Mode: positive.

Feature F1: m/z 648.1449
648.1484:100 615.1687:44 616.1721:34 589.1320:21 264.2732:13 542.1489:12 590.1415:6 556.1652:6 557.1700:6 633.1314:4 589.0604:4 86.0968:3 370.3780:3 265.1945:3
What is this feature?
No confident match or formula. RT 4.8 min.

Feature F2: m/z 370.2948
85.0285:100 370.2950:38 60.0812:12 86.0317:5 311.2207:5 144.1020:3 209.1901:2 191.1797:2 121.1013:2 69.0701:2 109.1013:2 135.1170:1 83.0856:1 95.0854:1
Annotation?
Fragments are those of a acylcarnitine. Mass fits CAR 14:1, C21H39NO4, as [M+H]+. Double-bond position and branching are not determined. RT 4.8 min.
Annotated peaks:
370.2950 C21H40NO4+ (precursor)
311.2207 C18H31O4+ (loss of C3H9N)
85.0285 C4H5O2+
60.0812 C3H10N+

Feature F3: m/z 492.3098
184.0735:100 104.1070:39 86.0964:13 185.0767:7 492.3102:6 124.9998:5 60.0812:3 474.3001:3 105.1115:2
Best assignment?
LPC 16:2, C24H46NO7P, [M+H]+; lysophosphatidylcholine by its class-specific fragments. RT 4.8 min.
Annotated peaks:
492.3102 C24H47NO7P+ (precursor)
184.0735 C5H15NO4P+
124.9998 C2H6O4P+
104.1070 C5H14NO+
86.0964 C5H12N+

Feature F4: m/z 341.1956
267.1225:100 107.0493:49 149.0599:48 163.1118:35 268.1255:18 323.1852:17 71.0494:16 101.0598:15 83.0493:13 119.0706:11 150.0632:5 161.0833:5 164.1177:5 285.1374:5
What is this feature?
Composition C18H29O6+; not identified further. Likely class: Benzene and substituted derivatives. RT 4.7 min.
Annotated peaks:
323.1852 C18H27O5+ (loss of H2O)
267.1225 C14H19O5+ (loss of C4H10O)
163.1118 C11H15O+
149.0599 C9H9O2+
119.0706 C5H11O3+
107.0493 C7H7O+
101.0598 C5H9O2+
83.0493 C5H7O+
71.0494 C4H7O+

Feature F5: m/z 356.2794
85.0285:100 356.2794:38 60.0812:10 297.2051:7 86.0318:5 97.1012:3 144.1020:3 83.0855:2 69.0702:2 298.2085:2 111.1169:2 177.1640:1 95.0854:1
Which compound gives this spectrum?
Lipid: CAR 13:1 (C20H37NO4, [M+H]+). RT 4.6 min.
Annotated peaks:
356.2794 C20H38NO4+ (precursor)
297.2051 C17H29O4+ (loss of C3H9N)
85.0285 C4H5O2+
60.0812 C3H10N+

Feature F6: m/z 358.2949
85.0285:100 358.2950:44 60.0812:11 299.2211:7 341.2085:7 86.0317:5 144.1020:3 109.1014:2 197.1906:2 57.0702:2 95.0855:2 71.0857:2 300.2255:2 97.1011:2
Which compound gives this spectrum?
Lipid: CAR 13:0 (C20H39NO4, [M+H]+). RT 4.8 min.
Annotated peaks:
358.2950 C20H40NO4+ (precursor)
299.2211 C17H31O4+ (loss of C3H9N)
85.0285 C4H5O2+
60.0812 C3H10N+

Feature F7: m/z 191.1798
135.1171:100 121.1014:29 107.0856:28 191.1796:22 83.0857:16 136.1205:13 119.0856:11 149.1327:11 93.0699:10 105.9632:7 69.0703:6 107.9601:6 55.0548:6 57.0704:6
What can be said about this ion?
Composition C14H23+; not identified further. RT 4.7 min.
Annotated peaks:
191.1796 C14H23+ (precursor)
149.1327 C11H17+ (loss of C3H6)
135.1171 C10H15+ (loss of C4H8)
121.1014 C9H13+ (loss of C5H10)
119.0856 C9H11+ (loss of C5H12)
107.0856 C8H11+ (loss of C6H12)
93.0699 C7H9+ (loss of C7H14)
83.0857 C6H11+
69.0703 C5H9+
57.0704 C4H9+
55.0548 C4H7+

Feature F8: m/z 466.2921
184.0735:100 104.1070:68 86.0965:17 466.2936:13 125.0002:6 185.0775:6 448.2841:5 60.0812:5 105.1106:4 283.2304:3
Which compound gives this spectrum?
Level 3: LPC 14:1 | C22H44NO7P | [M+H]+. RT 4.6 min.
Annotated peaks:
466.2936 C22H45NO7P+ (precursor)
448.2841 C22H43NO6P+ (loss of H2O)
184.0735 C5H15NO4P+
125.0002 C2H6O4P+
104.1070 C5H14NO+
86.0965 C5H12N+
60.0812 C3H10N+

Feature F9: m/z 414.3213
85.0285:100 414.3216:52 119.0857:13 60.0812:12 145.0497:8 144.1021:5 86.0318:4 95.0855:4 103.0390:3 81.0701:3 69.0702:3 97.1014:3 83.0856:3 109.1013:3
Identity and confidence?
acylcarnitine; CAR 16:1;O; C23H43NO5; [M+H]+. RT 4.8 min.
Annotated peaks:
414.3216 C23H44NO5+ (precursor)
145.0497 C6H9O4+
144.1021 C7H14NO2+
119.0857 C9H11+
95.0855 C7H11+
85.0285 C4H5O2+
60.0812 C3H10N+

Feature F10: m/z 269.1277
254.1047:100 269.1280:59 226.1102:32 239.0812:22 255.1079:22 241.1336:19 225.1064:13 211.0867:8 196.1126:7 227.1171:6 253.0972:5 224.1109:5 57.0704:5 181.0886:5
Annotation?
Likely formula C16H16N2O2 ([M+H]+, ion C16H17N2O2+). RT 4.7 min.
Candidates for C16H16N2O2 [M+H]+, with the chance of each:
C=C1C=C(C)c2cc3c(C)cc(O)nc3c(O)c2N1C: 0.17
CC1=CC(C)N2C(=O)C3=C4C(C)=CC(C)N4C(=O)C3=C12: 0.08
CC1=C(C)CC2=C(C1)C(=O)c1nc(C)c(C)nc1C2=O: 0.08
CC1(C)C(=O)Nc2cc3c4c([nH]c3cc21)C(=O)CCC4 (in silico): 0.03
something else: 0.64
Annotated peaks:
269.1280 C16H17N2O2+ (precursor)
254.1047 C15H14N2O2+•
253.0972 C15H13N2O2+ (loss of CH4)
241.1336 C15H17N2O+ (loss of CO)
239.0812 C14H11N2O2+ (loss of C2H6)
227.1171 C14H15N2O+ (loss of C2H2O)
226.1102 C14H14N2O+•
211.0867 C13H11N2O+ (loss of C3H6O)
196.1126 C14H14N+ (loss of C2H3NO2)
57.0704 C4H9+

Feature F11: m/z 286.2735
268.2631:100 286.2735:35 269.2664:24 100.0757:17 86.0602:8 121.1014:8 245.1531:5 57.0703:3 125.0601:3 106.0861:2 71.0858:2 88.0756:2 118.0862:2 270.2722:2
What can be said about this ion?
Likely formula C17H35NO2 ([M+H]+, ion C17H36NO2+). RT 4.8 min.
Annotated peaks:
286.2735 C17H36NO2+ (precursor)
268.2631 C17H34NO+ (loss of H2O)
121.1014 C9H13+
100.0757 C5H10NO+
86.0602 C4H8NO+

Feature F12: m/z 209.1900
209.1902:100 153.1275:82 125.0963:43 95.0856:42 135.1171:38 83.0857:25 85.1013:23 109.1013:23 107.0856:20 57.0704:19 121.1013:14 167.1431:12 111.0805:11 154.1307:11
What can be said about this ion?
Composition C14H25O+; not identified further. RT 4.7 min.
Annotated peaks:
209.1902 C14H25O+ (precursor)
167.1431 C11H19O+ (loss of C3H6)
153.1275 C10H17O+ (loss of C4H8)
135.1171 C10H15+ (loss of C4H10O)
125.0963 C8H13O+ (loss of C6H12)
121.1013 C9H13+ (loss of C5H12O)
111.0805 C7H11O+ (loss of C7H14)
109.1013 C8H13+
107.0856 C8H11+
95.0856 C7H11+
85.1013 C6H13+
83.0857 C6H11+
57.0704 C4H9+

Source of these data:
Organism or sample type: Mus musculus
Mass spectrometer: Q-Exactive
Preparation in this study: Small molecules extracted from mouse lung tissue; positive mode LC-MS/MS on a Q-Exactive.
Time: 6 weeks
Treatment: air control
Setting: On counter
Latitude and longitude as deposited: 32.84 N, 117.26 W
Method: positive mode LC-MS/MS, Q-Exactive
Material: lung tissue
Genotype: LDLR knockout
Medium: high-fat diet
Data set: Mouse Lung Tissue Extract
Keywords: Mouse, Lung
Accession: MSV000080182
